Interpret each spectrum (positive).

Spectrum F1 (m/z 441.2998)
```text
85.0648/50 (C5H9O+),
113.0598/32 (C6H9O2+),
249.1639/40 (C19H21+),
267.1744/42 (C19H23O+),
281.1900/78 (C20H25O+),
299.2004/34 (C20H27O2+),
391.2631/30 (C27H35O2+ loss of CH6O2),
423.2894/100 (C28H39O3+ loss of H2O),
424.2928/18,
441.3000/62 (C28H41O4+ (precursor))
```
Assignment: Ion formula C28H41O4+; adduct and structure open. Confidence 0.94. tR 6.6 min.

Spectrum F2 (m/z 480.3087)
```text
62.0603/9 (C2H8NO+),
69.0700/9 (C5H9+),
81.0700/8 (C6H9+),
83.0855/8 (C6H11+),
95.0855/8 (C7H11+),
97.1013/6 (C7H13+),
308.2948/57 (C20H38NO+),
309.2982/8,
339.2892/100 (C21H39O3+),
340.2926/14
```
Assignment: lysophosphatidylethanolamine; LPE 18:1; C23H46NO7P; [M+H]+. tR 6.7 min.

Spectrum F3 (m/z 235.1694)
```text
57.0702/11 (C4H9+),
93.0699/5 (C7H9+),
107.0856/4 (C8H11+),
121.1013/3,
175.0754/2,
179.1068/17 (C11H15O2+ loss of C4H8),
189.0912/2,
191.0704/5,
217.0860/6,
235.1693/100 (C15H23O2+ (precursor))
```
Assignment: C15H23O2+; most likely C15H22O2 as [M+H]+. No structure assigned. Confidence 0.94. tR 6.7 min.
Structure candidates for C15H22O2 [M+H]+, most likely first: 3,5-Ditert-butyl-4-hydroxybenzaldehyde, CC(C)(C)c1cc(C=O)cc(C(C)(C)C)c1O 0.38 | 3,5-Di-tert-butylsalicylaldehyde, CC(C)(C)c1cc(C=O)c(O)c(C(C)(C)C)c1 0.19 | 3,5-Di-tert-butylbenzoic acid, CC(C)(C)c1cc(C(=O)O)cc(C(C)(C)C)c1 0.04 | other 0.39

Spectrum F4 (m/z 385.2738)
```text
81.0699/74 (C6H9+),
93.0699/51 (C7H9+),
95.0856/81 (C7H11+),
107.0856/76 (C8H11+),
109.1013/56 (C8H13+),
119.0856/43 (C9H11+),
121.1012/56,
135.1169/56 (C10H15+),
367.2630/89 (C25H35O2+ loss of H2O),
385.2740/100 (C25H37O3+ (precursor))
```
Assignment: [M+H-H2O]+, C25H38O4, OCC(C)C1=C(O)C(=O)C2(C)CC=C(C)CCC=C(C)CCC(O)C(C)=CCC12, terpestacin [level 2]. tR 6.6 min.

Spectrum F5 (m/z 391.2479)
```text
81.0700/39 (C6H9+),
95.0856/40 (C7H11+),
107.0856/27 (C8H11+),
109.1013/32 (C8H13+),
121.1012/29,
123.0441/55 (C7H7O2+),
191.1796/28 (C14H23+),
251.2007/46 (C16H27O2+),
373.2373/40 (C23H33O4+ loss of H2O),
391.2479/100 (C23H35O5+ (precursor))
```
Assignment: Ion formula C23H35O5+; adduct and structure open. Class: Prenol lipids. Confidence 1.00. tR 6.6 min.

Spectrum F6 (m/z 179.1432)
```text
67.0544/36 (C5H7+),
79.0543/30 (C6H7+),
81.0699/48 (C6H9+ loss of C6H10O),
91.0543/22 (C7H7+ loss of C5H12O),
93.0699/23 (C7H9+ loss of C5H10O),
95.0856/44 (C7H11+ loss of C5H8O),
119.0856/24 (C9H11+ loss of C3H8O),
133.1013/22 (C10H13+ loss of C2H6O),
161.1325/23 (C12H17+ loss of H2O),
179.1431/100 (C12H19O+ (precursor))
```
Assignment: Ion formula C12H19O+; adduct and structure open. Confidence 1.00. tR 6.7 min.

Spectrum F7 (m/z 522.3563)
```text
60.0811/3,
86.0965/10 (C5H12N+),
104.1071/27 (C5H14NO+),
124.9999/4,
184.0734/100 (C5H15NO4P+),
185.0769/3,
308.2948/30 (C20H38NO+),
309.2982/3,
504.3452/3,
522.3553/9 (C26H53NO7P+ (precursor))
```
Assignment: [M+H]+ of LPC 18:1, C26H52NO7P (rule-based lipid annotation). Double-bond position and branching are not determined. tR 6.7 min.

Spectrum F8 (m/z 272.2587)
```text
57.0702/6 (C4H9+),
62.0603/100 (C2H8NO+),
71.0856/6 (C5H11+),
85.1013/3 (C6H13+),
95.0856/4 (C7H11+),
109.1013/2,
253.1955/2,
254.2479/3 (C16H32NO+ loss of H2O),
255.2319/12,
272.2586/22 (C16H34NO2+ (precursor))
```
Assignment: [M+H]+, C16H33NO2, CCCCCCCCCCCCCC(=O)NCCO, Myristoyl Ethanolamide [level 2] Lipid shorthand: NAE 14:0. Branching and double-bond position are not determined by this spectrum. tR 6.7 min.

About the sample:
Sample origin: Alternaria
Mass spectrometer: Q Exactive
Preparation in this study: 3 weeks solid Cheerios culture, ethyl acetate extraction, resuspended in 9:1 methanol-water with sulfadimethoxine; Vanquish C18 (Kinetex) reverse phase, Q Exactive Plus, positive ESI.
Time: 3 weeks
Material: fungal culture extract
Method: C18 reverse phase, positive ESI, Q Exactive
Extract: ethyl acetate
Project: Chemical and Genetic Fungal Diversity
Tags: LCMS, ALTERNARIA
MassIVE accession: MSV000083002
